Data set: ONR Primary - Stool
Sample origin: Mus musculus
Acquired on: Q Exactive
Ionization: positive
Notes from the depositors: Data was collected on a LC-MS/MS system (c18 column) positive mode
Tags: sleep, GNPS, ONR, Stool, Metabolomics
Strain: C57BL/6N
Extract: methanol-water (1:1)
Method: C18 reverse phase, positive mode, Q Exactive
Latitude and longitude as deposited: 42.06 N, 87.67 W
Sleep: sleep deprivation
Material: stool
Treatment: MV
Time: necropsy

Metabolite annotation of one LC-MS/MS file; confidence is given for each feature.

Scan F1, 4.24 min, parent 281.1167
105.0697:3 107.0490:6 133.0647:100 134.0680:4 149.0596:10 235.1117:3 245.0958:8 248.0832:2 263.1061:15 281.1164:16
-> Ion formula C18H17O3+; adduct and structure open. Class: Furanoid lignans.
Fragment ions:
  m/z 281.1164 C18H17O3+ precursor
  m/z 263.1061 C18H15O2+ (H2O lost)
  m/z 245.0958 C18H13O+ (2 H2O lost)
  m/z 149.0596 C9H9O2+
  m/z 133.0647 C9H9O+
  m/z 107.0490 C7H7O+

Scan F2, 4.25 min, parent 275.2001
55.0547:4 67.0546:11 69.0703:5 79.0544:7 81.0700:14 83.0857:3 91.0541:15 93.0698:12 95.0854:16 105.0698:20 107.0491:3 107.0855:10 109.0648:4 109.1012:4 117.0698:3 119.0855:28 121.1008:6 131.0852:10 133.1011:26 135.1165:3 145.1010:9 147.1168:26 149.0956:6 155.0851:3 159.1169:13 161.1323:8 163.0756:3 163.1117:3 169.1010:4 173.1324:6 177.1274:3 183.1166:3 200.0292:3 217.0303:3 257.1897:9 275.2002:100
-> Ion formula C18H27O2+; adduct and structure open. Class: Fatty Acyls.
Fragment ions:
  m/z 275.2002 C18H27O2+ precursor
  m/z 257.1897 C18H25O+ (H2O lost)
  m/z 177.1274 C12H17O+ (C6H10O lost)
  m/z 173.1324 C13H17+
  m/z 163.1117 C11H15O+
  m/z 163.0756 C10H11O2+
  m/z 161.1323 C12H17+
  m/z 159.1169 C12H15+
  m/z 149.0956 C10H13O+
  m/z 147.1168 C11H15+
  m/z 145.1010 C11H13+
  m/z 135.1165 C10H15+
  m/z 133.1011 C10H13+
  m/z 131.0852 C10H11+
  m/z 121.1008 C9H13+
  m/z 119.0855 C9H11+
  m/z 117.0698 C9H9+
  m/z 109.1012 C8H13+
  m/z 109.0648 C7H9O+
  m/z 107.0855 C8H11+
  m/z 107.0491 C7H7O+
  m/z 105.0698 C8H9+
  m/z 95.0854 C7H11+
  m/z 93.0698 C7H9+
  m/z 91.0541 C7H7+
  m/z 83.0857 C6H11+
  m/z 81.0700 C6H9+
  m/z 79.0544 C6H7+
  m/z 69.0703 C5H9+
  m/z 67.0546 C5H7+
  m/z 55.0547 C4H7+

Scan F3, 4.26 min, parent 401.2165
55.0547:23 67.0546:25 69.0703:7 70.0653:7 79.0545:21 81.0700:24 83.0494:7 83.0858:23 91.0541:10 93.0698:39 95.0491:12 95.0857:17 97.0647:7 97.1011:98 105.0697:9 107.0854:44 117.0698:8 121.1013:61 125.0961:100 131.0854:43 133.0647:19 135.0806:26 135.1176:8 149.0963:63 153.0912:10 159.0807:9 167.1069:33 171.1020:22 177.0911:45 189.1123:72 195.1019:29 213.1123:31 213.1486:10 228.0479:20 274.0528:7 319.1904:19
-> Likely formula C20H32O8 ([M+H]+, ion C20H33O8+).
Fragment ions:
  m/z 319.1904 C19H27O4+ (CH6O4 lost)
  m/z 213.1486 C12H21O3+
  m/z 213.1123 C11H17O4+
  m/z 195.1019 C11H15O3+
  m/z 189.1123 C9H17O4+
  m/z 177.0911 C11H13O2+
  m/z 171.1020 C9H15O3+
  m/z 167.1069 C10H15O2+
  m/z 159.0807 C11H11O+
  m/z 153.0912 C9H13O2+
  m/z 149.0963 C10H13O+
  m/z 135.1176 C10H15+
  m/z 135.0806 C9H11O+
  m/z 133.0647 C9H9O+
  m/z 131.0854 C10H11+
  m/z 125.0961 C8H13O+
  m/z 121.1013 C9H13+
  m/z 117.0698 C9H9+
  m/z 107.0854 C8H11+
  m/z 105.0697 C8H9+
  m/z 97.1011 C7H13+
  m/z 97.0647 C6H9O+
  m/z 95.0857 C7H11+
  m/z 95.0491 C6H7O+
  m/z 93.0698 C7H9+
  m/z 91.0541 C7H7+
  m/z 83.0858 C6H11+
  m/z 83.0494 C5H7O+
  m/z 81.0700 C6H9+
  m/z 79.0545 C6H7+
  m/z 69.0703 C5H9+
  m/z 67.0546 C5H7+
  m/z 55.0547 C4H7+

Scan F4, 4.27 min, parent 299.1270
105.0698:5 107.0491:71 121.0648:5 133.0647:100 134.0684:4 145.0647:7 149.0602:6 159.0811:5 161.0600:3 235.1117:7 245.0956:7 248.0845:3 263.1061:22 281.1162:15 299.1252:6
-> [M+H]+, C18H18O4, O=C1OCC(Cc2cccc(O)c2)C1Cc1cccc(O)c1, Enterolactone [level 2]. Belongs to Lignans, neolignans and related compounds / Furanoid lignans.
Fragment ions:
  m/z 299.1252 C18H19O4+ precursor
  m/z 281.1162 C18H17O3+ (H2O lost)
  m/z 263.1061 C18H15O2+ (2 H2O lost)
  m/z 245.0956 C18H13O+ (3 H2O lost)
  m/z 235.1117 C17H15O+ (CH2O2 + H2O lost)
  m/z 161.0600 C10H9O2+
  m/z 159.0811 C11H11O+
  m/z 149.0602 C9H9O2+
  m/z 145.0647 C10H9O+
  m/z 133.0647 C9H9O+
  m/z 121.0648 C8H9O+
  m/z 107.0491 C7H7O+ (*Cc1cccc(O)c1)
  m/z 105.0698 C8H9+

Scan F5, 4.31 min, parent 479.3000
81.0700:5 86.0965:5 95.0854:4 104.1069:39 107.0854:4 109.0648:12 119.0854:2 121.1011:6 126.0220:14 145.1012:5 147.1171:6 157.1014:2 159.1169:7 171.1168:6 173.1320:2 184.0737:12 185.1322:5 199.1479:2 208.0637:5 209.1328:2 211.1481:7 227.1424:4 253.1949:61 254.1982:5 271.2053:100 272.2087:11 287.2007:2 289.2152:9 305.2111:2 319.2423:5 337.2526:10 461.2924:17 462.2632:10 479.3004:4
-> Likely formula C27H42O7 ([M+H]+, ion C27H43O7+). Class: Steroids and steroid derivatives.
Fragment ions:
  m/z 479.3004 C27H43O7+ precursor
  m/z 337.2526 C24H33O+
  m/z 319.2423 C24H31+
  m/z 289.2152 C19H29O2+
  m/z 271.2053 C19H27O+
  m/z 253.1949 C19H25+
  m/z 227.1424 C16H19O+
  m/z 211.1481 C16H19+
  m/z 185.1322 C14H17+
  m/z 184.0737 C9H12O4+•
  m/z 171.1168 C13H15+
  m/z 159.1169 C12H15+
  m/z 147.1171 C11H15+
  m/z 145.1012 C11H13+
  m/z 121.1011 C9H13+
  m/z 109.0648 C7H9O+
  m/z 107.0854 C8H11+
  m/z 81.0700 C6H9+

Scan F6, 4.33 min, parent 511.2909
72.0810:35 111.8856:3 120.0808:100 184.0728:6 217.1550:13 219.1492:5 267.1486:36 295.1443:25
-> Likely formula C28H38N4O5 ([M+H]+, ion C28H39N4O5+). Class: Polypeptides.
Ranked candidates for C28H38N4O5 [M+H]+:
  CC(C)C(NC(=O)C(NC(=O)C(Cc1ccccc1)NC(=O)C(N)Cc1ccccc1)C(C)C)C(=O)O (in silico), p=0.20
  Bilaid A, CC(C)C(NC(=O)C(N)Cc1ccccc1)C(=O)NC(C(=O)NC(Cc1ccccc1)C(=O)O)C(C)C, p=0.04
  other, p=0.76
Fragment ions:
  m/z 295.1443 C18H19N2O2+
  m/z 267.1486 C17H19N2O+
  m/z 219.1492 C13H19N2O+
  m/z 217.1550 C10H21N2O3+
  m/z 120.0808 C8H10N+
  m/z 72.0810 C4H10N+

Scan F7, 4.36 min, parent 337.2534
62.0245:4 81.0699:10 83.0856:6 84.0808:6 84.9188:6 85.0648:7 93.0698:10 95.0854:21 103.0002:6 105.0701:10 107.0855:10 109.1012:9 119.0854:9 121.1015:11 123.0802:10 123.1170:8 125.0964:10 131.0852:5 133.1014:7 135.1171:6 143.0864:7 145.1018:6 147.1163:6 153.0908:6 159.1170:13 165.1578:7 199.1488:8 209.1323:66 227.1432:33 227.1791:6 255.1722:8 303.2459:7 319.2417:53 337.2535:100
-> Ion formula C24H33O+; adduct and structure open.
Fragment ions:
  m/z 337.2535 C24H33O+ precursor
  m/z 319.2417 C24H31+ (H2O lost)
  m/z 227.1791 C17H23+
  m/z 227.1432 C16H19O+
  m/z 209.1323 C16H17+
  m/z 199.1488 C15H19+
  m/z 159.1170 C12H15+
  m/z 147.1163 C11H15+
  m/z 145.1018 C11H13+
  m/z 135.1171 C10H15+
  m/z 133.1014 C10H13+
  m/z 131.0852 C10H11+
  m/z 125.0964 C8H13O+
  m/z 123.1170 C9H15+
  m/z 123.0802 C8H11O+
  m/z 121.1015 C9H13+
  m/z 119.0854 C9H11+
  m/z 109.1012 C8H13+
  m/z 107.0855 C8H11+
  m/z 105.0701 C8H9+
  m/z 95.0854 C7H11+
  m/z 93.0698 C7H9+
  m/z 85.0648 C5H9O+
  m/z 83.0856 C6H11+
  m/z 81.0699 C6H9+

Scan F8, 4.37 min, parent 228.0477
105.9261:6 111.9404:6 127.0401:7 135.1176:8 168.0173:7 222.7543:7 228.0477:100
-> Unknown.

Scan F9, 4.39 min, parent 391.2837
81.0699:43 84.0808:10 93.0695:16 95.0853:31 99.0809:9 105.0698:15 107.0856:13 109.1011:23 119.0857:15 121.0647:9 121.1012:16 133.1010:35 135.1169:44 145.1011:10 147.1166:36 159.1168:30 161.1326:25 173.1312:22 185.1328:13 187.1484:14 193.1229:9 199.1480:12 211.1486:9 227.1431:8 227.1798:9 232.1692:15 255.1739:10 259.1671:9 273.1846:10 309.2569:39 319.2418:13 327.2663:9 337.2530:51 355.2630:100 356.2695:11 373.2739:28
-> Ion formula C24H39O4+; adduct and structure open. Class: Steroids and steroid derivatives.
Fragment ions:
  m/z 373.2739 C24H37O3+ (H2O lost)
  m/z 356.2695 C24H36O2+•
  m/z 355.2630 C24H35O2+ (2 H2O lost)
  m/z 337.2530 C24H33O+ (3 H2O lost)
  m/z 319.2418 C24H31+ (H8O4 lost)
  m/z 309.2569 C23H33+ (CH6O4 lost)
  m/z 273.1846 C18H25O2+
  m/z 227.1798 C17H23+
  m/z 211.1486 C16H19+
  m/z 199.1480 C15H19+
  m/z 193.1229 C12H17O2+
  m/z 187.1484 C14H19+
  m/z 185.1328 C14H17+
  m/z 161.1326 C12H17+
  m/z 159.1168 C12H15+
  m/z 147.1166 C11H15+
  m/z 145.1011 C11H13+
  m/z 135.1169 C10H15+
  m/z 133.1010 C10H13+
  m/z 121.1012 C9H13+
  m/z 121.0647 C8H9O+
  m/z 119.0857 C9H11+
  m/z 109.1011 C8H13+
  m/z 107.0856 C8H11+
  m/z 105.0698 C8H9+
  m/z 99.0809 C6H11O+
  m/z 95.0853 C7H11+
  m/z 93.0695 C7H9+
  m/z 81.0699 C6H9+

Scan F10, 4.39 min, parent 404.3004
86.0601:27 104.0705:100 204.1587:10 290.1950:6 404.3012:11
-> Ion formula probably C21H42NO6+. This ion alone may not settle the call.
Fragment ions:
  m/z 404.3012 C21H42NO6+ precursor
  m/z 290.1950 C14H28NO5+
  m/z 204.1587 C10H22NO3+

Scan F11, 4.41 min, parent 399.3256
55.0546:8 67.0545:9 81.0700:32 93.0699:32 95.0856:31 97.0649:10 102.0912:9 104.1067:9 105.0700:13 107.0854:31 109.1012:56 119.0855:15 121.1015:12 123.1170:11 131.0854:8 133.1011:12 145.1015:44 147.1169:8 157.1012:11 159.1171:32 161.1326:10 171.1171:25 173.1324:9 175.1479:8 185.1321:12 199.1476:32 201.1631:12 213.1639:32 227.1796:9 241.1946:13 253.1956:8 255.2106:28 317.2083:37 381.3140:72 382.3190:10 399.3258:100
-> Ion formula C27H43O2+; adduct and structure open. Class: Steroids and steroid derivatives.
Fragment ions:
  m/z 399.3258 C27H43O2+ precursor
  m/z 381.3140 C27H41O+ (H2O lost)
  m/z 255.2106 C19H27+
  m/z 253.1956 C19H25+
  m/z 241.1946 C18H25+
  m/z 227.1796 C17H23+
  m/z 213.1639 C16H21+
  m/z 201.1631 C15H21+
  m/z 199.1476 C15H19+
  m/z 185.1321 C14H17+
  m/z 175.1479 C13H19+
  m/z 173.1324 C13H17+
  m/z 171.1171 C13H15+
  m/z 161.1326 C12H17+
  m/z 159.1171 C12H15+
  m/z 157.1012 C12H13+
  m/z 147.1169 C11H15+
  m/z 145.1015 C11H13+
  m/z 133.1011 C10H13+
  m/z 131.0854 C10H11+
  m/z 123.1170 C9H15+
  m/z 121.1015 C9H13+
  m/z 119.0855 C9H11+
  m/z 109.1012 C8H13+
  m/z 107.0854 C8H11+
  m/z 105.0700 C8H9+
  m/z 97.0649 C6H9O+
  m/z 95.0856 C7H11+
  m/z 93.0699 C7H9+
  m/z 81.0700 C6H9+
  m/z 67.0545 C5H7+
  m/z 55.0546 C4H7+

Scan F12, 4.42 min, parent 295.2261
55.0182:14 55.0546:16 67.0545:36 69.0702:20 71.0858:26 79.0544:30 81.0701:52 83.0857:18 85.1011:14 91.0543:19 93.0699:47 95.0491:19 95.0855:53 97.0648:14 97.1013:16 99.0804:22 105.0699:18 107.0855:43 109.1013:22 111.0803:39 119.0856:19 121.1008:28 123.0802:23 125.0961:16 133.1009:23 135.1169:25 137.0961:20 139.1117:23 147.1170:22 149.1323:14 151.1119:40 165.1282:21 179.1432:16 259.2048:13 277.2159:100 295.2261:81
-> Ion formula C18H31O3+; adduct and structure open.
Fragment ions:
  m/z 295.2261 C18H31O3+ precursor
  m/z 277.2159 C18H29O2+ (H2O lost)
  m/z 259.2048 C18H27O+ (2 H2O lost)
  m/z 179.1432 C12H19O+
  m/z 165.1282 C11H17O+
  m/z 151.1119 C10H15O+
  m/z 149.1323 C11H17+
  m/z 147.1170 C11H15+
  m/z 139.1117 C9H15O+
  m/z 137.0961 C9H13O+
  m/z 135.1169 C10H15+
  m/z 133.1009 C10H13+
  m/z 125.0961 C8H13O+
  m/z 123.0802 C8H11O+
  m/z 121.1008 C9H13+
  m/z 119.0856 C9H11+
  m/z 111.0803 C7H11O+
  m/z 109.1013 C8H13+
  m/z 107.0855 C8H11+
  m/z 105.0699 C8H9+
  m/z 99.0804 C6H11O+
  m/z 97.1013 C7H13+
  m/z 97.0648 C6H9O+
  m/z 95.0855 C7H11+
  m/z 95.0491 C6H7O+
  m/z 93.0699 C7H9+
  m/z 91.0543 C7H7+
  m/z 85.1011 C6H13+
  m/z 83.0857 C6H11+
  m/z 81.0701 C6H9+
  m/z 79.0544 C6H7+
  m/z 71.0858 C5H11+
  m/z 69.0702 C5H9+
  m/z 67.0545 C5H7+
  m/z 55.0546 C4H7+
  m/z 55.0182 C3H3O+

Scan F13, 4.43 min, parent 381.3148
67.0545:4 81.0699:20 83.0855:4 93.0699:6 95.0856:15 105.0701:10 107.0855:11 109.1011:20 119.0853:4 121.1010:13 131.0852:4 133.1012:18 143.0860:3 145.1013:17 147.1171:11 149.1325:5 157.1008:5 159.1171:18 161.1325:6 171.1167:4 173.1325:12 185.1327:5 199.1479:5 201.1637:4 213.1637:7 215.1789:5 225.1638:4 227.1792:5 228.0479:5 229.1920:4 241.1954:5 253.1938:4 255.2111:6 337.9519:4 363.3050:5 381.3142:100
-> Ion formula C27H41O+; adduct and structure open. Class: Steroids and steroid derivatives.
Fragment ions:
  m/z 381.3142 C27H41O+ precursor
  m/z 363.3050 C27H39+ (H2O lost)
  m/z 255.2111 C19H27+
  m/z 253.1938 C19H25+
  m/z 241.1954 C18H25+
  m/z 227.1792 C17H23+
  m/z 225.1638 C17H21+
  m/z 215.1789 C16H23+
  m/z 213.1637 C16H21+
  m/z 201.1637 C15H21+
  m/z 199.1479 C15H19+
  m/z 185.1327 C14H17+
  m/z 173.1325 C13H17+
  m/z 171.1167 C13H15+
  m/z 161.1325 C12H17+
  m/z 159.1171 C12H15+
  m/z 157.1008 C12H13+
  m/z 149.1325 C11H17+
  m/z 147.1171 C11H15+
  m/z 145.1013 C11H13+
  m/z 143.0860 C11H11+
  m/z 133.1012 C10H13+
  m/z 131.0852 C10H11+
  m/z 121.1010 C9H13+
  m/z 119.0853 C9H11+
  m/z 109.1011 C8H13+
  m/z 107.0855 C8H11+
  m/z 105.0701 C8H9+
  m/z 95.0856 C7H11+
  m/z 93.0699 C7H9+
  m/z 83.0855 C6H11+
  m/z 81.0699 C6H9+
  m/z 67.0545 C5H7+

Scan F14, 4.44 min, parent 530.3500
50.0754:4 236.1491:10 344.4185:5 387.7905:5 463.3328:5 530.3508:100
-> No confident match or formula.

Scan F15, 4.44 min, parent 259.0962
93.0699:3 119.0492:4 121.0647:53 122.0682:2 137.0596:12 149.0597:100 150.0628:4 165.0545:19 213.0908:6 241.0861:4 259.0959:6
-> O-Desmethylangolensin, CC(C(=O)c1ccc(O)cc1O)c1ccc(O)cc1; C15H14O4, [M+H]+. No standard was run. Class: Stilbenes.
Ranked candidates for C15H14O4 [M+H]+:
  O-Desmethylangolensin, CC(C(=O)c1ccc(O)cc1O)c1ccc(O)cc1, p=0.97
  other, p=0.03
Fragment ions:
  m/z 259.0959 C15H15O4+ precursor
  m/z 213.0908 C14H13O2+ (CH2O2 lost)
  m/z 165.0545 C9H9O3+ (*C(C)C(=O)c1ccc(O)cc1O)
  m/z 149.0597 C9H9O2+ (*C(=O)C(C)c1ccc(O)cc1)
  m/z 137.0596 C8H9O2+
  m/z 121.0647 C8H9O+ (*C(C)c1ccc(O)cc1)
  m/z 119.0492 C8H7O+

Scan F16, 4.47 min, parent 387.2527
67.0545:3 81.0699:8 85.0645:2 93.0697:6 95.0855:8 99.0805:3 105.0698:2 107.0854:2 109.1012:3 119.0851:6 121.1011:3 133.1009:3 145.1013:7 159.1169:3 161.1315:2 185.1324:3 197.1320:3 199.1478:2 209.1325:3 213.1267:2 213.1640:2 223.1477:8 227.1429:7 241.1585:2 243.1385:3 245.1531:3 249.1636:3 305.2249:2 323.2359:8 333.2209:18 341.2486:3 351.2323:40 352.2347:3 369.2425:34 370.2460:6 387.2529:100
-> Level 3: related to the [M+H-2H2O]+ ion of 3alpha,6beta,7beta,12alpha-Tetrahydroxy-5beta-cholan-24-oic Acid, CC(CCC(=O)O)C1CCC2C3C(O)C(O)C4CC(O)CCC4(C)C3CC(O)C12C, with -H2 (-2.0157 Da). (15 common, 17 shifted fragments) Ion formula C24H35O4+. The scaffold is a hypothesis.
Fragment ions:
  m/z 387.2529 C24H35O4+ precursor
  m/z 369.2425 C24H33O3+ (H2O lost)
  m/z 351.2323 C24H31O2+ (2 H2O lost)
  m/z 333.2209 C24H29O+ (3 H2O lost)
  m/z 323.2359 C23H31O+ (CH2O2 + H2O lost)
  m/z 305.2249 C23H29+ (CH6O4 lost)
  m/z 245.1531 C16H21O2+
  m/z 243.1385 C16H19O2+
  m/z 241.1585 C17H21O+
  m/z 227.1429 C16H19O+
  m/z 223.1477 C17H19+
  m/z 213.1640 C16H21+
  m/z 213.1267 C15H17O+
  m/z 209.1325 C16H17+
  m/z 199.1478 C15H19+
  m/z 197.1320 C15H17+
  m/z 185.1324 C14H17+
  m/z 159.1169 C12H15+
  m/z 145.1013 C11H13+
  m/z 133.1009 C10H13+
  m/z 119.0851 C9H11+
  m/z 107.0854 C8H11+
  m/z 105.0698 C8H9+
  m/z 95.0855 C7H11+
  m/z 93.0697 C7H9+

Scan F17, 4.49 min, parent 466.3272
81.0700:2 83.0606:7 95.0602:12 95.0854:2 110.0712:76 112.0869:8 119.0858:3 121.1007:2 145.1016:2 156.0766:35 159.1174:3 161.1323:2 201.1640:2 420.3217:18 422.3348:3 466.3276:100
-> Ion formula C25H44N3O5+; adduct and structure open.
Fragment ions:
  m/z 466.3276 C25H44N3O5+ precursor
  m/z 420.3217 C24H42N3O3+ (CH2O2 lost)
  m/z 156.0766 C6H10N3O2+
  m/z 119.0858 C9H11+
  m/z 112.0869 C5H10N3+
  m/z 110.0712 C5H8N3+
  m/z 95.0602 C5H7N2+
  m/z 83.0606 C4H7N2+

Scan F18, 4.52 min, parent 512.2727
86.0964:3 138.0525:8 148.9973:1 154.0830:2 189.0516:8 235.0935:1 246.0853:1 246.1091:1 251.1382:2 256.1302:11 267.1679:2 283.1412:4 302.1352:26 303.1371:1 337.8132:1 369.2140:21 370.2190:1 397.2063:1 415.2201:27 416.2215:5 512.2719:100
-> Likely formula C26H39N3O6 ([M+Na]+, ion C26H39N3NaO6+). Class: Carboxylic acids and derivatives.
Fragment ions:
  m/z 512.2719 C26H39N3NaO6+ precursor
  m/z 415.2201 C21H32N2NaO5+ (C5H7NO lost)
  m/z 369.2140 C20H30N2NaO3+
  m/z 283.1412 C15H20N2NaO2+
  m/z 267.1679 C12H24N2NaO3+
  m/z 256.1302 C14H19NNaO2+
  m/z 251.1382 C13H19N2O3+
  m/z 246.0853 C10H13N3NaO3+
  m/z 189.0516 C9H10NaO3+
  m/z 138.0525 C5H9NNaO2+
  m/z 86.0964 C5H12N+
